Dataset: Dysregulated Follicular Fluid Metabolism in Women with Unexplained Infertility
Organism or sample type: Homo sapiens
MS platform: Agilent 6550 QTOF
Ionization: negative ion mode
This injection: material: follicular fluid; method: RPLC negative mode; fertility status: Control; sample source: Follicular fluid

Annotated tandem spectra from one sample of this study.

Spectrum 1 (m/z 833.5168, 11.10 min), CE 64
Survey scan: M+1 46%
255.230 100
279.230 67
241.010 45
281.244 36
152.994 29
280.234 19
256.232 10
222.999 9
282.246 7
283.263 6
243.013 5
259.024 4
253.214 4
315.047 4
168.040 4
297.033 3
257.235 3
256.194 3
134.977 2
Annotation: [M-H]- of PI 16:0_18:2, C43H79O13P (rule-based lipid annotation).
Peaks:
152.994 = C3H6O5P-
222.999 = C6H8O7P-
241.010 = C6H10O8P-
253.214 = C16H29O2-
255.230 = C16H31O2-
279.230 = C18H31O2-
283.263 = C18H35O2-

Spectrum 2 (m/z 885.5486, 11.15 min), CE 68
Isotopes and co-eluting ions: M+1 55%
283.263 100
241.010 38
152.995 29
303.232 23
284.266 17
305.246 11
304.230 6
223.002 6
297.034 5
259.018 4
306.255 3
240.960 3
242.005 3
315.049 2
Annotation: Lipid: PI 18:0_20:4 (C47H83O13P, [M-H]-). Double-bond positions are not determined.
Peaks:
152.995 = C3H6O5P-
241.010 = C6H10O8P-
283.263 = C18H35O2-
297.034 = C9H14O9P-
303.232 = C20H31O2-
305.246 = C20H33O2-

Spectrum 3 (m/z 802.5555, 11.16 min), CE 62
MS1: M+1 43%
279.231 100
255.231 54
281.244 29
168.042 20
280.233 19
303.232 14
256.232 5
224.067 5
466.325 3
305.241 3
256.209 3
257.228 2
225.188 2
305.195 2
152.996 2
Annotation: [M+HCOO]- of PC 34:2, C42H80NO8P. Confidence 0.95.
Peaks:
168.042 = C4H11NO4P-
224.067 = C7H15NO5P-
255.231 = C16H31O2-
279.231 = C18H31O2-
303.232 = C20H31O2-

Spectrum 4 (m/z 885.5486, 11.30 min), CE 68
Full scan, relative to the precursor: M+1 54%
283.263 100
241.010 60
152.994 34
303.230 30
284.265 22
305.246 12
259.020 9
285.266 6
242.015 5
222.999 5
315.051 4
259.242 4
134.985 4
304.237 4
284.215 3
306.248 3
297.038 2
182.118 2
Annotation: Fragments are those of a phosphatidylinositol. Mass fits PI 18:0_20:4, C47H83O13P, as [M-H]-. Double-bond positions are not determined.
Peaks:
134.985 = C3H4O4P-
152.994 = C3H6O5P-
222.999 = C6H8O7P-
241.010 = C6H10O8P-
259.020 = C6H12O9P-
259.242 = C19H31-
283.263 = C18H35O2-
303.230 = C20H31O2-
305.246 = C20H33O2-

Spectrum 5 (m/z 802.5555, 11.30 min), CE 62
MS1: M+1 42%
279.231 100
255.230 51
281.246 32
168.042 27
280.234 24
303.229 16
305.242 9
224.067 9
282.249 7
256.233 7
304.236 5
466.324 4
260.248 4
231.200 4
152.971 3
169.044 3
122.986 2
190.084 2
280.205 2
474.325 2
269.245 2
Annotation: [M+HCOO]- of PC 34:2, C42H80NO8P. Confidence 0.94.
Peaks:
168.042 = C4H11NO4P-
224.067 = C7H15NO5P-
255.230 = C16H31O2-
279.231 = C18H31O2-
281.246 = C18H33O2-
303.229 = C20H31O2-
466.324 = C23H49NO6P-

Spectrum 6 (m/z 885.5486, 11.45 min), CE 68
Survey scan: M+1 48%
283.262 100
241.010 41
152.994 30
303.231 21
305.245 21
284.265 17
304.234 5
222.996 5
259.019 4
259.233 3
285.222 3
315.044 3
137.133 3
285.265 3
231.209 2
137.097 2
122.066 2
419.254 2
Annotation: phosphatidylinositol; PI 18:0_20:4; C47H83O13P; [M-H]-. Double-bond positions are not determined.
Peaks:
152.994 = C3H6O5P-
241.010 = C6H10O8P-
259.019 = C6H12O9P-
283.262 = C18H35O2-
303.231 = C20H31O2-
305.245 = C20H33O2-

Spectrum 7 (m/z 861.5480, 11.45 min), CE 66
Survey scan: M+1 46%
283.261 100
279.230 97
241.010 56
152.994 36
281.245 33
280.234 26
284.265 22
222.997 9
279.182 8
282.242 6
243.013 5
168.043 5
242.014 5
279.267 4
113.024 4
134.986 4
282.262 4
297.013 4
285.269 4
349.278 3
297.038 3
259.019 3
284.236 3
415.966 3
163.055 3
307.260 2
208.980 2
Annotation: phosphatidylinositol; PI 36:2; C45H83O13P; [M-H]-. Sum composition; the individual chains are not resolved.
Peaks:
113.024 = C5H5O3-
152.994 = C3H6O5P-
241.010 = C6H10O8P-
279.230 = C18H31O2-
279.267 = C19H35O-
281.245 = C18H33O2-
283.261 = C18H35O2-

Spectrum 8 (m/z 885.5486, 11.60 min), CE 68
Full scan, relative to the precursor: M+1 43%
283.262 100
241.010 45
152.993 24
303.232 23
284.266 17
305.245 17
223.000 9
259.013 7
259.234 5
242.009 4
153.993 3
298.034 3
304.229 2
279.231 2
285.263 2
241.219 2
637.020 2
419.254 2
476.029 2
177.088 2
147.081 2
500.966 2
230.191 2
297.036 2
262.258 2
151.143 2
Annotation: PI 18:0_20:4, C47H83O13P, [M-H]-; phosphatidylinositol by its class-specific fragments.
Peaks:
223.000 = C6H8O7P-
241.010 = C6H10O8P-
283.262 = C18H35O2-
303.232 = C20H31O2-
305.245 = C20H33O2-

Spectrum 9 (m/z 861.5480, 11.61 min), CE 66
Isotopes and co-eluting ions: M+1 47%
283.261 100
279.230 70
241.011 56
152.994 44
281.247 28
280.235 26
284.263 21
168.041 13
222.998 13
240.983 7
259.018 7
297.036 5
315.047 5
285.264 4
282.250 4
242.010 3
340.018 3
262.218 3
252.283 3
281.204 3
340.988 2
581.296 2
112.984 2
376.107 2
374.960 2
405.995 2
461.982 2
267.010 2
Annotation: Lipid: PI 36:2 (C45H83O13P, [M-H]-). Sum composition; the individual chains are not resolved.
Peaks:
152.994 = C3H6O5P-
168.041 = C8H8O4-•
222.998 = C6H8O7P-
279.230 = C18H31O2-
281.247 = C18H33O2-
283.261 = C18H35O2-

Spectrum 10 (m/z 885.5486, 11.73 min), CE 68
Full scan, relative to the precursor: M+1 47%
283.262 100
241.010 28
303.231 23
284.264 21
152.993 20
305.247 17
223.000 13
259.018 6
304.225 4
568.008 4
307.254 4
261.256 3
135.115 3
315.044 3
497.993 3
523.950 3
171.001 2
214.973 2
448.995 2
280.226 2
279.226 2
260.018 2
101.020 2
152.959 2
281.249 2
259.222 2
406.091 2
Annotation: Fragments are those of a phosphatidylinositol. Mass fits PI 18:0_20:4, C47H83O13P, as [M-H]-. Chain lengths come from the fragments; sn-positions and double-bond positions are open.
Peaks:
223.000 = C6H8O7P-
241.010 = C6H10O8P-
283.262 = C18H35O2-
303.231 = C20H31O2-
305.247 = C20H33O2-

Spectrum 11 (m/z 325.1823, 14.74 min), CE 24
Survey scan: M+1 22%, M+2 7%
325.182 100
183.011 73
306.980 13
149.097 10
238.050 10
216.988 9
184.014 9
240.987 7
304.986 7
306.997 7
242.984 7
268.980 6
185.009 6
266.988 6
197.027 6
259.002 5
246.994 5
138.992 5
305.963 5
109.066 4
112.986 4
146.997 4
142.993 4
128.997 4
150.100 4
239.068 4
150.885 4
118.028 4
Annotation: Ion C18H29O3S-, likely [M-H]- of C18H30O3S; structure open. Likely class: Benzene and substituted derivatives. Confidence 0.93.
Peaks:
149.097 = C10H13O-
183.011 = C8H7O3S-
197.027 = C9H9O3S-
325.182 = precursor
Chance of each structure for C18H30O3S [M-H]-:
Dodecylbenzenesulfonic acid, CCCCCCCCCCCCc1ccc(S(=O)(=O)O)cc1 0.30
4-dodecan-3-ylbenzenesulfonic acid, CCCCCCCCCC(CC)c1ccc(S(=O)(=O)O)cc1 0.10
2-dodecylbenzenesulfonic acid, CCCCCCCCCCCCc1ccccc1S(=O)(=O)O 0.08
not listed 0.52
